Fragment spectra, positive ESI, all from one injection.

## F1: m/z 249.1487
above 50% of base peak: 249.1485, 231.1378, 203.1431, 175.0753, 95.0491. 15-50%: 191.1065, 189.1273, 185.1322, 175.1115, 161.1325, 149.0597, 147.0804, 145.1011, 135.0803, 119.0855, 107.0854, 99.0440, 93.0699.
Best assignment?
Ion formula C15H21O3+; adduct and structure open. Estimated probability 1.00. Elutes at 8.3 min.
Peaks: 249.1485 precursor; 231.1378 C15H19O2+; 203.1431 C14H19O+; 191.1065 C12H15O2+; 189.1273 C13H17O+; 185.1322 C14H17+; 175.1115 C12H15O+; 175.0753 C11H11O2+; 161.1325 C12H17+; 149.0597 C9H9O2+; 147.0804 C10H11O+; 145.1011 C11H13+; 135.0803 C9H11O+; 119.0855 C9H11+; 107.0854 C8H11+; 99.0440 C5H7O2+; 95.0491 C6H7O+; 93.0699 C7H9+

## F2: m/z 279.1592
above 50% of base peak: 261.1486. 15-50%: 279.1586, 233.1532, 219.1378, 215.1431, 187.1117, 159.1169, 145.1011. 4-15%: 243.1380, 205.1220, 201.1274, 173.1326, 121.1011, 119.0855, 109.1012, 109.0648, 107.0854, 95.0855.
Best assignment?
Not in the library, but it fragments like parthenolide (C=C1C(=O)OC2C1CCC(C)=CCCC1(C)OC21) offset by +30.0106 = +CH2O. Likely C16H22O4, observed as [M+H]+. Treat the relationship as a lead only. Elutes at 8.3 min.
Peaks: 279.1586 precursor; 261.1486 C16H21O3+; 243.1380 C16H19O2+; 233.1532 C15H21O2+; 219.1378 C14H19O2+; 215.1431 C15H19O+; 205.1220 C13H17O2+; 201.1274 C14H17O+; 187.1117 C13H15O+; 159.1169 C12H15+; 145.1011 C11H13+; 119.0855 C9H11+; 109.1012 C8H13+; 109.0648 C7H9O+; 107.0854 C8H11+; 95.0855 C7H11+

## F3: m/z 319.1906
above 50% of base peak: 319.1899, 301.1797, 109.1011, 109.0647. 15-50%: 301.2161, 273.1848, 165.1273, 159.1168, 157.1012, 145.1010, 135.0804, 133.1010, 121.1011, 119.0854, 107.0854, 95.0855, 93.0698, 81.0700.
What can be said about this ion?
Ion formula C19H27O4+; adduct and structure open. Estimated probability 0.99. Elutes at 8.3 min.
Peaks: 319.1899 precursor; 301.1797 C19H25O3+; 273.1848 C18H25O2+; 165.1273 C11H17O+; 159.1168 C12H15+; 157.1012 C12H13+; 145.1010 C11H13+; 135.0804 C9H11O+; 119.0854 C9H11+; 109.1011 C8H13+; 109.0647 C7H9O+; 107.0854 C8H11+; 95.0855 C7H11+; 93.0698 C7H9+; 81.0700 C6H9+

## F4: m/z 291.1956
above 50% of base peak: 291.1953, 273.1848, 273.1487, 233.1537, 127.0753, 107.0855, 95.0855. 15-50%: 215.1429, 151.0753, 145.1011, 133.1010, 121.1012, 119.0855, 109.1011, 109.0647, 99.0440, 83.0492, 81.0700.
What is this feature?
Ion formula C18H27O3+; adduct and structure open. Estimated probability 1.00. Elutes at 8.4 min.
Peaks: 291.1953 precursor; 273.1848 C18H25O2+; 233.1537 C15H21O2+; 215.1429 C15H19O+; 151.0753 C9H11O2+; 145.1011 C11H13+; 127.0753 C7H11O2+; 119.0855 C9H11+; 109.1011 C8H13+; 109.0647 C7H9O+; 107.0855 C8H11+; 99.0440 C5H7O2+; 95.0855 C7H11+; 83.0492 C5H7O+; 81.0700 C6H9+

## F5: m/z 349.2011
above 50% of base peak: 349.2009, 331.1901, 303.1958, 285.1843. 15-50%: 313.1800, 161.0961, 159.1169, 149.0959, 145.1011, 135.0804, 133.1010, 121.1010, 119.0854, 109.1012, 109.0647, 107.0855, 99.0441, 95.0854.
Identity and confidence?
Likely formula C20H28O5 ([M+H]+, ion C20H29O5+). Estimated probability 0.84. Elutes at 8.4 min.
Peaks: 349.2009 precursor; 331.1901 C20H27O4+; 313.1800 C20H25O3+; 303.1958 C19H27O3+; 285.1843 C19H25O2+; 161.0961 C11H13O+; 159.1169 C12H15+; 149.0959 C10H13O+; 145.1011 C11H13+; 135.0804 C9H11O+; 119.0854 C9H11+; 109.1012 C8H13+; 109.0647 C7H9O+; 107.0855 C8H11+; 99.0441 C5H7O2+; 95.0854 C7H11+

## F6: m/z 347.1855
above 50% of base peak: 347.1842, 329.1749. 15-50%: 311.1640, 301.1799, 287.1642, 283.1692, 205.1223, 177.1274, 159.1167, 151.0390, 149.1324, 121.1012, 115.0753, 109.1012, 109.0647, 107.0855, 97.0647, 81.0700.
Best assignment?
Ion formula C20H27O5+; adduct and structure open. Estimated probability 1.00. Elutes at 8.4 min.
Peaks: 347.1842 precursor; 329.1749 C20H25O4+; 311.1640 C20H23O3+; 301.1799 C19H25O3+; 287.1642 C18H23O3+; 283.1692 C19H23O2+; 205.1223 C13H17O2+; 177.1274 C12H17O+; 159.1167 C12H15+; 151.0390 C8H7O3+; 149.1324 C11H17+; 115.0753 C6H11O2+; 109.1012 C8H13+; 109.0647 C7H9O+; 107.0855 C8H11+; 97.0647 C6H9O+; 81.0700 C6H9+

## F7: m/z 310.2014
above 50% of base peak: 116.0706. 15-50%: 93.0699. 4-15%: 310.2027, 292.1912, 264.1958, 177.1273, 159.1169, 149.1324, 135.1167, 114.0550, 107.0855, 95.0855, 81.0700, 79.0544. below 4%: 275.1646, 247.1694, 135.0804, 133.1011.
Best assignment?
Ion formula C17H28NO4+; adduct and structure open. Likely class: Carboxylic acids and derivatives. Estimated probability 1.00. Elutes at 8.4 min.
Peaks: 310.2027 precursor; 292.1912 C17H26NO3+; 264.1958 C16H26NO2+; 177.1273 C12H17O+; 159.1169 C12H15+; 149.1324 C11H17+; 135.1167 C10H15+; 116.0706 C5H10NO2+; 114.0550 C5H8NO2+; 107.0855 C8H11+; 95.0855 C7H11+; 93.0699 C7H9+; 81.0700 C6H9+; 79.0544 C6H7+

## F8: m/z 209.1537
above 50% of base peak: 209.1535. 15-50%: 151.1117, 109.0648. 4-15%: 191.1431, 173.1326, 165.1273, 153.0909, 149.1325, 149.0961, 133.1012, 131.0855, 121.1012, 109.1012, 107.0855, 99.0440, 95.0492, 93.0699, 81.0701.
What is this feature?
Ion formula C13H21O2+; adduct and structure open. Estimated probability 1.00. Elutes at 8.4 min.
Peaks: 209.1535 precursor; 191.1431 C13H19O+; 173.1326 C13H17+; 165.1273 C11H17O+; 153.0909 C9H13O2+; 151.1117 C10H15O+; 149.1325 C11H17+; 149.0961 C10H13O+; 131.0855 C10H11+; 109.1012 C8H13+; 109.0648 C7H9O+; 107.0855 C8H11+; 99.0440 C5H7O2+; 95.0492 C6H7O+; 93.0699 C7H9+; 81.0701 C6H9+

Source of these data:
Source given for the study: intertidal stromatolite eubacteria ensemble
Mass spectrometer: Q Exactive
Preparation in this study: Water filtered, solid-phase extracted (PPL), eluted with methanol; reverse-phase C18 LC-MS on Q Exactive, positive electrospray.
Run details: site: S3; material: pool water (dissolved organic matter); method: C18 reverse phase, positive ESI, Q Exactive; setting: stromatolite barrage pool
Study: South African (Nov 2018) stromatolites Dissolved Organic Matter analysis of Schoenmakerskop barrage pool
